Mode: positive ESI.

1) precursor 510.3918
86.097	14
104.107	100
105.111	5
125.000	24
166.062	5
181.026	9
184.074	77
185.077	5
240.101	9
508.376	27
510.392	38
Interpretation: Level 3: C26H56NO6P | [M+H]+ | LPC O-18:0 or isomer. RT = 7.3 min.
Assigned peaks: 104.107: C5H14NO+; 125.000: C2H6O4P+; 181.026: C5H10O5P+; 184.074: C5H15NO4P+; 240.101: C8H19NO5P+; 510.392: C26H57NO6P+ precursor

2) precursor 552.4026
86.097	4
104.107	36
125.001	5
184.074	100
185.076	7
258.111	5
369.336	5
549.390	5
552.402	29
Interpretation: lysophosphatidylcholine; LPC 20:0; C28H58NO7P; [M+H]+. Branching and the place of the chain on the backbone are not determined. RT = 7.4 min.
Assigned peaks: 86.097: C5H12N+; 104.107: C5H14NO+; 125.001: C2H6O4P+; 184.074: C5H15NO4P+; 258.111: C8H21NO6P+; 369.336: C23H45O3+; 552.402: C28H59NO7P+ precursor

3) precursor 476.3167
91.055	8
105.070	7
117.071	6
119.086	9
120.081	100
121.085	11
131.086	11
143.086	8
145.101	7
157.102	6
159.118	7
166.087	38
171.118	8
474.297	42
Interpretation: C31H41NO3, seen as [M+H]+: FA 22:6 amide of phenylalanine. RT = 8.0 min.
Assigned peaks: 91.055: C7H7+; 105.070: C8H9+; 117.071: C9H9+; 119.086: C9H11+; 120.081: C8H10N+; 131.086: C10H11+; 143.086: C11H11+; 145.101: C11H13+; 157.102: C12H13+; 159.118: C12H15+; 166.087: C9H12NO2+; 171.118: C13H15+

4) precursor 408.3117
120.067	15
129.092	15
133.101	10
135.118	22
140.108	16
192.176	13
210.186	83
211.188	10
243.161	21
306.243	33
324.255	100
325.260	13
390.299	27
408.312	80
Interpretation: Composition C24H42NO4+; not identified further. (p = 0.99). RT = 7.2 min.
Chance of each structure for C24H41NO4 [M+H]+: C=CCCCCCCCC(=O)N(C(=C)CCCCCCC=C)C(C(=O)O)C(C)O (in silico): 0.11; none of these: 0.89
Assigned peaks: 120.067: C4H10NO3+; 129.092: C7H13O2+; 133.101: C10H13+; 135.118: C10H15+; 140.108: C8H14NO+; 210.186: C13H24NO+; 243.161: C13H23O4+; 306.243: C19H32NO2+; 324.255: C19H34NO3+ (C5H8O lost); 408.312: C24H42NO4+ precursor

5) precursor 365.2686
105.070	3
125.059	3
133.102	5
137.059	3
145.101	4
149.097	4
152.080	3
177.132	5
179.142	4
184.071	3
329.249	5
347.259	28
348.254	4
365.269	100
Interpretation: Composition C22H37O4+; not identified further. (p = 0.99). RT = 6.7 min.
Assigned peaks: 105.070: C8H9+; 133.102: C10H13+; 145.101: C11H13+; 149.097: C10H13O+; 329.249: C22H33O2+ (2 H2O lost); 347.259: C22H35O3+ (H2O lost); 365.269: C22H37O4+ precursor

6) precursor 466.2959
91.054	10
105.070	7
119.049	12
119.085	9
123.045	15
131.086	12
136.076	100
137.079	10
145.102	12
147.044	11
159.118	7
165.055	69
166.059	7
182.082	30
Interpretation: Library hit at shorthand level: FA 20:5 amide of tyrosine | C29H39NO4 | [M+H]+. The chain is known only by its carbons and double bonds. Compound class: N-acyl amide. RT = 7.0 min.
Assigned peaks: 91.054: C7H7+; 105.070: C8H9+; 119.049: C8H7O+; 119.085: C9H11+; 123.045: C7H7O2+; 131.086: C10H11+; 136.076: C8H10NO+; 145.102: C11H13+; 147.044: C9H7O2+; 159.118: C12H15+; 165.055: C9H9O3+; 182.082: C9H12NO3+

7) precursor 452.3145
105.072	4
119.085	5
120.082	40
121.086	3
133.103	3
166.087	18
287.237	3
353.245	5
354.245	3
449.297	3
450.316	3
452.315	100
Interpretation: C29H41NO3, [M+H]+: FA 20:4 amide of phenylalanine or an isomer (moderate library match). The chain is known only by its carbons and double bonds. RT = 7.9 min.
Assigned peaks: 120.082: C8H10N+; 166.087: C9H12NO2+; 452.315: C29H42NO3+ precursor

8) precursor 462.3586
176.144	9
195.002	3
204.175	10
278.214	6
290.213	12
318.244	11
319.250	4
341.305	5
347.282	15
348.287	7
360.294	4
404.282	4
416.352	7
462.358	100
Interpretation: Formula C28H47NO4 ([M+H]+), rings plus double bonds: 6. No structure assigned. RT = 8.3 min.
Assigned peaks: 176.144: C12H18N+; 204.175: C14H22N+; 278.214: C17H28NO2+; 290.213: C18H28NO2+; 318.244: C20H32NO2+; 341.305: C21H41O3+; 347.282: C22H37NO2+•; 404.282: C24H38NO4+ (C4H10 lost); 416.352: C27H46NO2+ (CH2O2 lost); 462.358: C28H48NO4+ precursor

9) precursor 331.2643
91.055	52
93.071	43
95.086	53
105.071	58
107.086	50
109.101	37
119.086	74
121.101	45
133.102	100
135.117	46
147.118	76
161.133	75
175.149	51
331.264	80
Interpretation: Ion C22H35O2+, likely [M+H]+ of C22H34O2; structure open. (p = 0.71). RT = 8.1 min.
Assigned peaks: 91.055: C7H7+; 93.071: C7H9+; 95.086: C7H11+; 105.071: C8H9+; 107.086: C8H11+; 109.101: C8H13+; 119.086: C9H11+; 121.101: C9H13+; 133.102: C10H13+; 135.117: C10H15+; 147.118: C11H15+; 161.133: C12H17+; 175.149: C13H19+; 331.264: C22H35O2+ precursor

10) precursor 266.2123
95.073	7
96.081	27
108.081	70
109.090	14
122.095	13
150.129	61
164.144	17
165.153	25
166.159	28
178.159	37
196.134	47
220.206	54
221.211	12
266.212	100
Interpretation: Ion C16H28NO2+, likely [M+H]+ of C16H27NO2; structure open. (p = 0.96). RT = 7.1 min.
Assigned peaks: 96.081: C6H10N+; 108.081: C7H10N+; 150.129: C10H16N+; 164.144: C11H18N+; 166.159: C11H20N+; 178.159: C12H20N+ (C4H8O2 lost); 196.134: C11H18NO2+ (C5H10 lost); 220.206: C15H26N+ (CH2O2 lost); 266.212: C16H28NO2+ precursor

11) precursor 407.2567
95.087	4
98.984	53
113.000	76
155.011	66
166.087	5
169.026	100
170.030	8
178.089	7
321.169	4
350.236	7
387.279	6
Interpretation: No annotation. RT = 8.2 min

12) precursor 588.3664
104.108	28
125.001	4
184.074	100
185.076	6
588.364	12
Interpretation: [M+H]+ of PC 22:3, C30H54NO8P. (p = 0.93). RT = 6.9 min.
Assigned peaks: 104.108: C5H14NO+; 125.001: C2H6O4P+; 184.074: C5H15NO4P+; 588.364: C30H55NO8P+ precursor

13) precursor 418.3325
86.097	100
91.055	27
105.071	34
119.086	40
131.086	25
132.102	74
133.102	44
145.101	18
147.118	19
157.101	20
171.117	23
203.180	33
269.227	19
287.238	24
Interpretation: Ion C26H44NO3+, likely [M+H]+ of C26H43NO3; structure open. (p = 0.95). RT = 8.0 min.
Assigned peaks: 86.097: C5H12N+; 91.055: C7H7+; 105.071: C8H9+; 119.086: C9H11+; 131.086: C10H11+; 132.102: C6H14NO2+; 133.102: C10H13+; 145.101: C11H13+; 147.118: C11H15+; 157.101: C12H13+; 171.117: C13H15+; 203.180: C15H23+; 269.227: C20H29+; 287.238: C20H31O+

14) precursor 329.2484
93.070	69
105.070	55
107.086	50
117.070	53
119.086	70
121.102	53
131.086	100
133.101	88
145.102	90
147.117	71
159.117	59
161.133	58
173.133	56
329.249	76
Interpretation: FA 22:6, C22H32O2, [M+H]+ (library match). Double-bond position and branching are not determined. RT = 7.9 min.
Assigned peaks: 93.070: C7H9+; 105.070: C8H9+; 107.086: C8H11+; 117.070: C9H9+; 119.086: C9H11+; 121.102: C9H13+; 131.086: C10H11+; 133.101: C10H13+; 145.102: C11H13+; 147.117: C11H15+; 159.117: C12H15+; 161.133: C12H17+; 173.133: C13H17+; 329.249: C22H33O2+ precursor

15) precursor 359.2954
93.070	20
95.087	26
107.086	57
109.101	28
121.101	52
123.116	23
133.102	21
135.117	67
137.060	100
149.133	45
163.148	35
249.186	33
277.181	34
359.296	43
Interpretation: Composition C24H39O2+; not identified further. Likely class: Steroids and steroid derivatives. (p = 1.00). RT = 7.2 min.
Assigned peaks: 93.070: C7H9+; 95.087: C7H11+; 107.086: C8H11+; 109.101: C8H13+; 121.101: C9H13+; 133.102: C10H13+; 135.117: C10H15+; 137.060: C8H9O2+; 149.133: C11H17+; 163.148: C12H19+; 249.186: C16H25O2+; 359.296: C24H39O2+ precursor

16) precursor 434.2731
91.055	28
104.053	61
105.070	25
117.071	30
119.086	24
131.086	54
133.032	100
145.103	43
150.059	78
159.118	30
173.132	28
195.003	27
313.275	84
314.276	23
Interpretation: Lipid FA 20:5 amide of methionine (C25H39NO3S, [M+H]+), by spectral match. Double-bond position and branching are not determined. Belongs to N-acyl amide. RT = 7.4 min.
Assigned peaks: 91.055: C7H7+; 104.053: C4H10NS+; 105.070: C8H9+; 117.071: C9H9+; 119.086: C9H11+; 131.086: C10H11+; 133.032: C5H9O2S+; 145.103: C11H13+; 150.059: C5H12NO2S+; 159.118: C12H15+; 173.132: C13H17+

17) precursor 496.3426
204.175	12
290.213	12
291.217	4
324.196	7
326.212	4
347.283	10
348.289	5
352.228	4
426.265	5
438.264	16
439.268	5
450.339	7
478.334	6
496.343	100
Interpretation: Level 4: C31H45NO4 | [M+H]+. RT = 8.0 min.
Assigned peaks: 204.175: C14H22N+; 290.213: C18H28NO2+; 324.196: C21H26NO2+; 326.212: C21H28NO2+; 347.283: C22H37NO2+•; 352.228: C23H30NO2+; 426.265: C26H36NO4+ (C5H10 lost); 438.264: C27H36NO4+ (C4H10 lost); 450.339: C30H44NO2+ (CH2O2 lost); 478.334: C31H44NO3+ (H2O lost); 496.343: C31H46NO4+ precursor

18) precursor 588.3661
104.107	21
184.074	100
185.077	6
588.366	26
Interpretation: [M+H]+ of PC 22:3, C30H54NO8P. (p = 0.93). RT = 6.8 min.
Assigned peaks: 104.107: C5H14NO+; 184.074: C5H15NO4P+; 588.366: C30H55NO8P+ precursor

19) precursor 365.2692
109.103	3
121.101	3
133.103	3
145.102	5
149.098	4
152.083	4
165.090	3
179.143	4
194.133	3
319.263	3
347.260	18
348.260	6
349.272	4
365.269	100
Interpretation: Composition C22H37O4+; not identified further. (p = 0.98). RT = 6.7 min.
Assigned peaks: 121.101: C9H13+; 145.102: C11H13+; 149.098: C10H13O+; 152.083: C9H12O2+•; 179.143: C12H19O+; 319.263: C21H35O2+ (CH2O2 lost); 347.260: C22H35O3+ (H2O lost); 365.269: C22H37O4+ precursor

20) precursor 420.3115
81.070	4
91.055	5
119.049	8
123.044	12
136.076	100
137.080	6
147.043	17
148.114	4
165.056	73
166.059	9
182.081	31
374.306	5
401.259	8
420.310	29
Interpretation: [M+H]+, C25H41NO4, CCCCCCCCCCCCCCCC(=O)NC(Cc1ccc(O)cc1)C(=O)O, Tyr-C16:0 [level 2] Chain isomers are possible. (Organic acids and derivatives > Carboxylic acids and derivatives). RT = 7.6 min.
Assigned peaks: 81.070: C6H9+; 91.055: C7H7+; 119.049: C8H7O+; 123.044: C7H7O2+; 136.076: C8H10NO+; 165.056: C9H9O3+; 420.310: C25H42NO4+ precursor

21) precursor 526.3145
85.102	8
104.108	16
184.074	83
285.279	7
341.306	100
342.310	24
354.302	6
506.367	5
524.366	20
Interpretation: [M+H]+ of LPS 18:0, C24H48NO9P. (p = 0.93). RT = 7.1 min.
Assigned peaks: 85.102: C6H13+; 104.108: C5H14NO+; 184.074: C5H15NO4P+; 285.279: C18H37O2+; 341.306: C21H41O3+; 354.302: C21H40NO3+

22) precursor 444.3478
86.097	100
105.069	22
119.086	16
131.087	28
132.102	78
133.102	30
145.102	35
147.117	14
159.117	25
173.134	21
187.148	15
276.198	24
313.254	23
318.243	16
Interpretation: [M+H]+ of FA 22:5 amide of leucine, C28H45NO3; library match, given at the level the spectrum supports. RT = 8.2 min.
Assigned peaks: 86.097: C5H12N+; 119.086: C9H11+; 131.087: C10H11+; 132.102: C6H14NO2+; 133.102: C10H13+; 145.102: C11H13+; 147.117: C11H15+; 159.117: C12H15+; 173.134: C13H17+; 187.148: C14H19+; 313.254: C22H33O+

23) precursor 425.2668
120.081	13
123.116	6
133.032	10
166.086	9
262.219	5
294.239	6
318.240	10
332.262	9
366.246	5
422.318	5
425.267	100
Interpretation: Not annotated. RT = 7.6 min

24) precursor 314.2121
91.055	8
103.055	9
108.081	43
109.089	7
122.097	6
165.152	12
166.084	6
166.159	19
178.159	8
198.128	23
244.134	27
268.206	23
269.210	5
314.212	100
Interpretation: Ion C20H28NO2+, likely [M+H]+ of C20H27NO2; structure open. (p = 0.75). RT = 7.1 min.
Assigned peaks: 91.055: C7H7+; 103.055: C8H7+; 108.081: C7H10N+; 122.097: C8H12N+; 166.159: C11H20N+; 178.159: C12H20N+; 198.128: C14H16N+; 244.134: C15H18NO2+ (C5H10 lost); 268.206: C19H26N+ (CH2O2 lost); 314.212: C20H28NO2+ precursor

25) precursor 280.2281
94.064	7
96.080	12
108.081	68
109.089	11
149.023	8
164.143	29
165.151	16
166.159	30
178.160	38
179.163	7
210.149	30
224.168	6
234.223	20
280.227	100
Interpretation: Ion C17H30NO2+, likely [M+H]+ of C17H29NO2; structure open. (p = 0.79). RT = 7.3 min.
Assigned peaks: 108.081: C7H10N+; 164.143: C11H18N+; 166.159: C11H20N+; 178.160: C12H20N+; 210.149: C12H20NO2+ (C5H10 lost); 234.223: C16H28N+ (CH2O2 lost); 280.227: C17H30NO2+ precursor

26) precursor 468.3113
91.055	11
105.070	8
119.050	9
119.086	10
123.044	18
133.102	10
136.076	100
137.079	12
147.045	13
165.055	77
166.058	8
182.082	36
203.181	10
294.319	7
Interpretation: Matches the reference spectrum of FA 20:4 amide of tyrosine: C29H41NO4, ion [M+H]+. RT = 7.3 min.
Assigned peaks: 91.055: C7H7+; 105.070: C8H9+; 119.050: C8H7O+; 119.086: C9H11+; 123.044: C7H7O2+; 133.102: C10H13+; 136.076: C8H10NO+; 147.045: C9H7O2+; 165.055: C9H9O3+; 182.082: C9H12NO3+

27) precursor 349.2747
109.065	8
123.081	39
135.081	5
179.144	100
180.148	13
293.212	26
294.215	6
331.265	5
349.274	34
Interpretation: Composition C22H37O3+; not identified further. (p = 1.00). RT = 7.3 min.
Assigned peaks: 109.065: C7H9O+; 123.081: C8H11O+; 135.081: C9H11O+; 179.144: C12H19O+; 293.212: C18H29O3+ (C4H8 lost); 331.265: C22H35O2+ (H2O lost); 349.274: C22H37O3+ precursor

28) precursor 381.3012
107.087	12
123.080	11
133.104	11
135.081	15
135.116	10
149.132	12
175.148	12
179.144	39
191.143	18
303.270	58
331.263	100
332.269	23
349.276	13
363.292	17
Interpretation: Composition C23H41O4+; not identified further. (p = 1.00). RT = 7.3 min.
Assigned peaks: 123.080: C8H11O+; 135.081: C9H11O+; 135.116: C10H15+; 175.148: C13H19+; 179.144: C12H19O+; 191.143: C13H19O+; 303.270: C21H35O+ (C2H6O3 lost); 331.263: C22H35O2+ (CH6O2 lost); 349.276: C22H37O3+ (CH4O lost); 363.292: C23H39O3+ (H2O lost)

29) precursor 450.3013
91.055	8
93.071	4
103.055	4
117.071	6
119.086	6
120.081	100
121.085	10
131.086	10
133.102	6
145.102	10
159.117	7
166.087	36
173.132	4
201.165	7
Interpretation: FA 20:5 amide of phenylalanine, C29H39NO3, [M+H]+ (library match). Compound class: N-acyl amide. RT = 7.7 min.
Assigned peaks: 91.055: C7H7+; 93.071: C7H9+; 103.055: C8H7+; 117.071: C9H9+; 119.086: C9H11+; 120.081: C8H10N+; 131.086: C10H11+; 133.102: C10H13+; 145.102: C11H13+; 159.117: C12H15+; 166.087: C9H12NO2+; 173.132: C13H17+; 201.165: C15H21+

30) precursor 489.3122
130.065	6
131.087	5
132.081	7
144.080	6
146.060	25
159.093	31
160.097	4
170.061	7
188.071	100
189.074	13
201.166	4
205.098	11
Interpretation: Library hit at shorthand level: FA 20:5 amide of tryptophan | C31H40N2O3 | [M+H]+. RT = 7.5 min.
Assigned peaks: 130.065: C9H8N+; 132.081: C9H10N+; 146.060: C9H8NO+; 159.093: C10H11N2+; 170.061: C11H8NO+; 188.071: C11H10NO2+; 205.098: C11H13N2O2+

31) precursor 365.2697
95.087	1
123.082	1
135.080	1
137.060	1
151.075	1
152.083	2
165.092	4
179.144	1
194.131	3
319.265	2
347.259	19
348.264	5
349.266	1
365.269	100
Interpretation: Composition C22H37O4+; not identified further. (p = 0.99). RT = 6.8 min.
Assigned peaks: 95.087: C7H11+; 123.082: C8H11O+; 135.080: C9H11O+; 137.060: C8H9O2+; 151.075: C9H11O2+; 165.092: C10H13O2+; 179.144: C12H19O+; 194.131: C12H18O2+•; 319.265: C21H35O2+ (CH2O2 lost); 347.259: C22H35O3+ (H2O lost); 365.269: C22H37O4+ precursor

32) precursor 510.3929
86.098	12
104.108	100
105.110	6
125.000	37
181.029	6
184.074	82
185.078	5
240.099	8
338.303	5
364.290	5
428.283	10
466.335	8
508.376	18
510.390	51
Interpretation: Level 3: C26H56NO6P | [M+H]+ | LPC O-18:0 or isomer. Compound class: ether lysophosphatidylcholine. RT = 7.5 min.
Assigned peaks: 104.108: C5H14NO+; 125.000: C2H6O4P+; 184.074: C5H15NO4P+; 240.099: C8H19NO5P+; 510.390: C26H57NO6P+ precursor

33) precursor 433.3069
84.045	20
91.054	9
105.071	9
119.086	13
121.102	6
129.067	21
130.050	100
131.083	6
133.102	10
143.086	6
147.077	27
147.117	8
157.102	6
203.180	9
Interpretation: [M+H]+ of FA 20:4 amide of glutamine, C25H40N2O4; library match, given at the level the spectrum supports. (N-acyl amide). RT = 6.8 min.
Assigned peaks: 84.045: C4H6NO+; 91.054: C7H7+; 105.071: C8H9+; 119.086: C9H11+; 121.102: C9H13+; 129.067: C5H9N2O2+; 130.050: C5H8NO3+; 133.102: C10H13+; 143.086: C11H11+; 147.077: C5H11N2O3+; 147.117: C11H15+; 157.102: C12H13+; 203.180: C15H23+

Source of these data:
Species: Kyphosus
Mass spectrometer: maXis
Run details: gut section: midgut 2; extract: 50% MeOH/H2O; material: gut digesta; method: polar C18, ESI positive, DDA, maXis HD
Study: Fishgut Samples from Kona June 2019
